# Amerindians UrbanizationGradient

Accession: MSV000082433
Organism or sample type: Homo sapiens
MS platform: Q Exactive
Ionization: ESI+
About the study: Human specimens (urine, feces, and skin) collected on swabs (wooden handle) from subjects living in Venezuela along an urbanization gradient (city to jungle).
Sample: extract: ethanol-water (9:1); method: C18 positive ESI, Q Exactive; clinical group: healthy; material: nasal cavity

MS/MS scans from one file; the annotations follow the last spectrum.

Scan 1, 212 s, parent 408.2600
83.0857 (54, C6H11+), 97.1013 (29, C7H13+), 111.0805 (35, C7H11O+), 125.0961 (42), 129.0911 (18, C7H13O2+), 175.0966 (47, C8H15O4+), 189.1122 (25, C9H17O4+), 203.1277 (29, C10H19O4+), 213.1121 (25, C11H17O4+ (loss of C8H21NO4)), 217.1436 (37, C11H21O4+ (loss of C8H17NO4)), 231.1226 (35, C11H19O5+ (loss of C8H19NO3)), 245.1382 (49, C12H21O5+ (loss of C7H17NO3)), 355.2120 (26, C19H31O6+ (loss of 2 H2O + NH3)), 373.2225 (100, C19H33O7+ (loss of H2O + NH3))
Scan 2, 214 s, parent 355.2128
81.0701 (35, C6H9+), 83.0857 (59, C6H11+), 93.0700 (28, C7H9+), 95.0855 (35, C7H11+), 97.1011 (33, C7H13+), 99.0441 (58, C5H7O2+), 107.0855 (37, C8H11+), 111.0805 (53, C7H11O+), 125.0961 (61), 153.0912 (31, C9H13O2+), 165.0909 (30, C10H13O2+ (loss of C9H18O4)), 175.0964 (31, C8H15O4+ (loss of C11H16O2)), 189.1121 (35, C9H17O4+ (loss of C10H14O2)), 355.2106 (100, C19H31O6+ precursor)
Scan 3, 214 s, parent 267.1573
85.0649 (60, C5H9O+ (loss of C10H14O3)), 93.0699 (41, C7H9+ (loss of C8H14O4)), 95.0855 (53, C7H11+ (loss of C8H12O4)), 99.0440 (43, C5H7O2+ (loss of C10H16O2)), 111.0804 (55, C7H11O+ (loss of C8H12O3)), 121.1013 (62), 123.0805 (46), 127.1117 (100, C8H15O+ (loss of C7H8O3)), 139.1118 (79, C9H15O+ (loss of C6H8O3)), 155.1066 (79, C9H15O2+ (loss of C6H8O2)), 209.1171 (66, C12H17O3+ (loss of C3H6O)), 231.1381 (41, C15H19O2+ (loss of 2 H2O)), 249.1479 (69, C15H21O3+ (loss of H2O)), 267.1574 (88, C15H23O4+ precursor)
Scan 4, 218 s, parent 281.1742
81.0703 (58, C6H9+), 91.0543 (49, C7H7+ (loss of C9H18O4)), 93.0701 (57, C7H9+ (loss of C9H16O4)), 95.0856 (77, C7H11+ (loss of C9H14O4)), 99.0441 (54, C5H7O2+ (loss of C11H18O2)), 105.0338 (57, C7H5O+ (loss of C9H20O3)), 109.0648 (67, C7H9O+ (loss of C9H16O3)), 123.0809 (66), 125.0960 (58), 137.0962 (63, C9H13O+ (loss of C7H12O3)), 165.0912 (42, C10H13O2+ (loss of C6H12O2)), 245.1538 (50, C16H21O2+ (loss of 2 H2O)), 263.1642 (83, C16H23O3+ (loss of H2O)), 281.1733 (100, C16H25O4+ precursor)
Scan 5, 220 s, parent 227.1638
81.0701 (30, C6H9+ (loss of C7H14O3)), 84.9599 (39), 85.0650 (37, C5H9O+ (loss of C8H14O2)), 93.0700 (30, C7H9+ (loss of C6H14O3)), 95.0855 (29, C7H11+ (loss of C6H12O3)), 99.0805 (29, C6H11O+ (loss of C7H12O2)), 107.0855 (50, C8H11+ (loss of C5H12O3)), 109.1013 (100, C8H13+ (loss of C5H10O3)), 121.1011 (27), 123.0805 (42), 125.0961 (49), 127.1116 (32, C8H15O+ (loss of C5H8O2)), 151.1118 (49, C10H15O+ (loss of C3H8O2)), 209.1536 (49, C13H21O2+ (loss of H2O))
Scan 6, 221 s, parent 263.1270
81.0701 (8, C6H9+ (loss of C9H10O4)), 83.0857 (10, C6H11+ (loss of C9H8O4)), 99.0441 (33, C5H7O2+ (loss of C10H12O2)), 147.0804 (16, C10H11O+ (loss of C5H8O3)), 148.0883 (47, C10H12O+•), 149.0598 (100, C9H9O2+ (loss of C6H10O2)), 161.0961 (12, C11H13O+ (loss of C4H6O3)), 175.1118 (10, C12H15O+ (loss of C3H4O3)), 203.1066 (23, C13H15O2+ (loss of C2H4O2)), 217.1225 (17, C14H17O2+ (loss of CH2O2)), 221.1177 (28, C13H17O3+ (loss of C2H2O)), 227.1072 (10, C15H15O2+ (loss of 2 H2O)), 245.1169 (29, C15H17O3+ (loss of H2O)), 263.1277 (55, C15H19O4+ precursor)
Scan 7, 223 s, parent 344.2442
59.0496 (100, C3H7O+), 71.0495 (16, C4H7O+), 93.0699 (22, C7H9+), 99.0441 (44, C5H7O2+), 107.0856 (26, C8H11+), 109.0648 (16, C7H9O+), 109.1012 (24, C8H13+), 125.0961 (22), 127.1118 (37, C8H15O+), 205.1225 (31), 223.1331 (42), 227.1642 (62, C13H23O3+ (loss of C5H11NO2)), 291.1947 (39, C18H27O3+ (loss of 2 H2O + NH3)), 309.2052 (51, C18H29O4+ (loss of H2O + NH3))
Scan 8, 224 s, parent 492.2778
59.0497 (25, C3H7O+), 107.0854 (32, C8H11+), 111.0806 (24, C7H11O+), 121.1014 (27), 125.0962 (40), 163.1120 (30, C11H15O+), 165.0909 (51, C10H13O2+), 175.0963 (25, C8H15O4+), 213.1121 (71, C11H17O4+), 227.1278 (64, C12H19O4+), 231.1227 (100, C11H19O5+), 245.1379 (65, C12H21O5+), 301.1646 (27, C15H25O6+ (loss of C8H17NO4)), 457.2452 (42, C23H37O9+ (loss of H2O + NH3))
Scan 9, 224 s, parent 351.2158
83.0857 (8, C6H11+), 89.0598 (9), 93.0699 (6, C7H9+), 95.0855 (5, C7H11+), 99.0441 (15, C5H7O2+), 101.0597 (6, C5H9O2+), 107.0856 (6, C8H11+), 109.0649 (7, C7H9O+), 123.0805 (5), 125.0962 (11), 149.0961 (5, C10H13O+), 183.1020 (8, C10H15O3+ (loss of C10H16O2)), 333.2050 (11, C20H29O4+ (loss of H2O)), 351.2147 (100, C20H31O5+ precursor)
Scan 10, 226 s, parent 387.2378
55.0548 (32, C4H7+), 67.0546 (12, C5H7+), 79.0544 (19, C6H7+), 81.0700 (14, C6H9+), 83.0857 (31, C6H11+), 97.1012 (84, C7H13+), 107.0855 (29, C8H11+), 125.0961 (100), 143.1067 (13, C8H15O2+), 153.0912 (10, C9H13O2+), 171.1017 (12, C9H15O3+), 189.1122 (62, C9H17O4+ (loss of C11H18O3)), 227.1277 (14, C12H19O4+ (loss of C8H16O3)), 387.2381 (37, C20H35O7+ precursor)
Scan 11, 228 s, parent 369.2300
55.0548 (16, C4H7+), 67.0546 (16, C5H7+), 81.0701 (12, C6H9+), 83.0857 (21, C6H11+), 95.0858 (11, C7H11+), 97.1013 (56, C7H13+), 107.0857 (24, C8H11+), 125.0962 (79), 133.1013 (13), 143.1068 (12, C8H15O2+), 153.0911 (27, C9H13O2+), 189.1121 (62, C9H17O4+ (loss of C11H16O2)), 229.0745 (14), 369.2273 (100, C20H33O6+ precursor)
Scan 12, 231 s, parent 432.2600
81.0701 (84, C6H9+), 99.0443 (24, C5H7O2+), 101.0597 (29, C5H9O2+), 107.0855 (24, C8H11+), 119.0856 (36, C9H11+), 125.0962 (34), 149.0963 (28, C10H13O+), 163.1114 (23, C11H15O+), 167.1067 (47, C10H15O2+), 189.1121 (32, C9H17O4+), 191.1066 (41, C12H15O2+), 209.1173 (100, C12H17O3+), 227.1279 (26, C12H19O4+), 397.2220 (80, C21H33O7+ (loss of H2O + NH3))
Scan 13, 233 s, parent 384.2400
95.0856 (60, C7H11+), 99.0441 (100, C5H7O2+), 107.0856 (35, C8H11+), 109.0648 (32, C7H9O+), 149.0962 (40, C10H13O+), 165.0914 (30, C10H13O2+), 167.1067 (58, C10H15O2+), 183.1018 (35, C10H15O3+), 205.1227 (40, C13H17O2+ (loss of C7H17NO4)), 209.1176 (37, C12H17O3+ (loss of C8H17NO3)), 223.1329 (39, C13H19O3+ (loss of C7H15NO3)), 267.1587 (89, C15H23O4+ (loss of C5H11NO2)), 331.1906 (34, C20H27O4+ (loss of 2 H2O + NH3)), 349.2014 (75, C20H29O5+ (loss of H2O + NH3))
Scan 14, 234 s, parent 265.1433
95.0856 (4, C7H11+ (loss of C8H10O4)), 99.0441 (50, C5H7O2+ (loss of C10H14O2)), 109.0648 (4, C7H9O+ (loss of C8H12O3)), 119.0856 (8, C9H11+ (loss of C6H10O4)), 147.0806 (14, C10H11O+ (loss of C5H10O3)), 161.0963 (22, C11H13O+ (loss of C4H8O3)), 187.1119 (4, C13H15O+ (loss of C2H6O3)), 189.0910 (18, C12H13O2+ (loss of C3H8O2)), 205.1228 (6, C13H17O2+ (loss of C2H4O2)), 207.1018 (100, C12H15O3+ (loss of C3H6O)), 208.1051 (6), 229.1223 (6, C15H17O2+ (loss of 2 H2O)), 247.1330 (11, C15H19O3+ (loss of H2O)), 265.1422 (18, C15H21O4+ precursor)
Scan 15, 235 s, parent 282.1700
59.0497 (12, C3H7O+), 99.0441 (44, C5H7O2+ (loss of C10H17NO2)), 103.0754 (37, C5H11O2+ (loss of C10H13NO2)), 119.0855 (8, C9H11+ (loss of C6H13NO4)), 123.0806 (8), 147.0805 (13, C10H11O+ (loss of C5H13NO3)), 161.0961 (12, C11H13O+ (loss of C4H11NO3)), 165.0911 (7, C10H13O2+ (loss of C5H11NO2)), 189.0912 (18, C12H13O2+ (loss of C3H11NO2)), 205.1224 (8, C13H17O2+ (loss of C2H7NO2)), 207.1017 (100, C12H15O3+ (loss of C3H9NO)), 229.1227 (11, C15H17O2+ (loss of 2 H2O + NH3)), 247.1327 (41, C15H19O3+ (loss of H2O + NH3)), 265.1432 (38, C15H21O4+ (loss of NH3))
Scan 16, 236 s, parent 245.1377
55.0548 (20, C4H7+ (loss of C8H14O5)), 57.0340 (16, C3H5O+ (loss of C9H16O4)), 67.0546 (11, C5H7+ (loss of C7H14O5)), 81.0701 (8, C6H9+ (loss of C6H12O5)), 83.0857 (29, C6H11+ (loss of C6H10O5)), 97.1013 (83, C7H13+ (loss of C5H8O5)), 107.0856 (22, C8H11+ (loss of C4H10O5)), 125.0962 (100), 135.0805 (10, C9H11O+ (loss of C3H10O4)), 143.1069 (8), 171.1019 (16, C9H15O3+ (loss of C3H6O2)), 189.1122 (82, C9H17O4+ (loss of C3H4O)), 227.1276 (10), 245.1380 (69, C12H21O5+ precursor)
Scan 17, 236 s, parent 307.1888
81.0701 (20, C6H9+), 95.0492 (21, C6H7O+), 99.0442 (25, C5H7O2+), 107.0857 (24, C8H11+), 123.0803 (23), 133.1013 (24), 137.0598 (29, C8H9O2+ (loss of C10H18O2)), 149.0962 (29, C10H13O+ (loss of C8H14O3)), 151.1116 (23, C10H15O+ (loss of C8H12O3)), 201.1637 (21, C15H21+ (loss of C3H6O4)), 221.1178 (23, C13H17O3+ (loss of C5H10O)), 243.1741 (22, C17H23O+ (loss of CH2O2 + H2O)), 289.1792 (45, C18H25O3+ (loss of H2O)), 307.1881 (100, C18H27O4+ precursor)
Scan 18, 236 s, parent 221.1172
81.0701 (29, C6H9+ (loss of C7H8O3)), 95.0856 (31, C7H11+ (loss of C6H6O3)), 105.0700 (37, C8H9+ (loss of C5H8O3)), 107.0853 (25, C8H11+ (loss of C5H6O3)), 109.0285 (100, C6H5O2+ (loss of C7H12O)), 119.0856 (59, C9H11+ (loss of C4H6O3)), 123.0443 (27, C7H7O2+ (loss of C6H10O)), 133.1015 (32), 147.1170 (55, C11H15+ (loss of C2H2O3)), 157.1015 (37, C12H13+ (loss of CH2O2 + H2O)), 175.1122 (28, C12H15O+ (loss of CH2O2)), 193.1224 (34, C12H17O2+ (loss of CO)), 203.1796 (45), 221.1165 (50, C13H17O3+ precursor)
Scan 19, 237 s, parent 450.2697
67.0546 (4, C5H7+), 83.0857 (7, C6H11+), 97.1013 (30, C7H13+), 107.0856 (8, C8H11+), 125.0961 (52), 135.0804 (5, C9H11O+), 153.0912 (5, C9H13O2+), 171.1017 (15, C9H15O3+), 189.1122 (59, C9H17O4+), 227.1280 (78, C12H19O4+), 245.1384 (100, C12H21O5+), 246.1416 (5), 397.2225 (12, C21H33O7+ (loss of 2 H2O + NH3)), 415.2329 (29, C21H35O8+ (loss of H2O + NH3))
Scan 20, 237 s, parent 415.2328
55.0548 (18, C4H7+), 67.0546 (10, C5H7+), 81.0701 (7, C6H9+), 83.0857 (25, C6H11+), 97.1013 (86, C7H13+), 107.0856 (22, C8H11+), 125.0962 (100), 135.0805 (9, C9H11O+), 153.0911 (8, C9H13O2+), 171.1017 (11, C9H15O3+), 189.1122 (65, C9H17O4+), 227.1280 (40, C12H19O4+ (loss of C9H16O4)), 397.2226 (9, C21H33O7+ (loss of H2O)), 415.2328 (34, C21H35O8+ precursor)

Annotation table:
1 (408.2600): Likely formula C19H34O8 ([M+NH4]+, ion C19H38NO8+).
2 (355.2128): Ion formula probably C19H31O6+.
3 (267.1573): The ion is C15H23O4+. Confidence 1.00.
Candidates, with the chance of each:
- CC1=COC2OC3(C)CCC4C(C)CCC1C24OO3 as [M+H]+, p=0.09
- Dihydroartemisinin, CC1CCC2C(C)C(O)OC3OC4(C)CCC1C32OO4 as [M+H-H2O]+, p=0.05
- other, p=0.86
4 (281.1742): The ion is C16H25O4+. Confidence 1.00.
5 (227.1638): The ion is C13H23O3+. Possibly an in-source product of 7.
6 (263.1270): The ion is C15H19O4+. Confidence 1.00.
7 (344.2442): Likely formula C18H30O5 ([M+NH4]+, ion C18H34NO5+).
8 (492.2778): Likely formula C23H38O10 ([M+NH4]+, ion C23H42NO10+).
9 (351.2158): The ion is C20H31O5+. Confidence 1.00.
10 (387.2378): The ion is C20H35O7+. Confidence 1.00.
11 (369.2300): The ion is C20H33O6+. Confidence 0.98.
12 (432.2600): Likely formula C21H34O8 ([M+NH4]+, ion C21H38NO8+).
13 (384.2400): Likely formula C20H30O6 ([M+NH4]+, ion C20H34NO6+). Confidence 0.92.
14 (265.1433): The ion is C15H21O4+. Possibly an in-source product of 15.
15 (282.1700): Likely formula C15H20O4 ([M+NH4]+, ion C15H24NO4+).
16 (245.1377): Level 3: related to the [M+H]+ ion of Diethyl 2-methyl-3-oxosuccinate, CCOC(=O)C(=O)C(C)C(=O)OCC, with +C3H6 (+42.0470 Da). That gives C12H20O5 ([M+H]+). The formula is firmer than the structure. May be an in-source fragment of 19.
17 (307.1888): The ion is C18H27O4+.
18 (221.1172): The ion is C13H17O3+.
19 (450.2697): Ion formula probably C21H40NO9+.
20 (415.2328): The ion is C21H35O8+. Confidence 0.94.
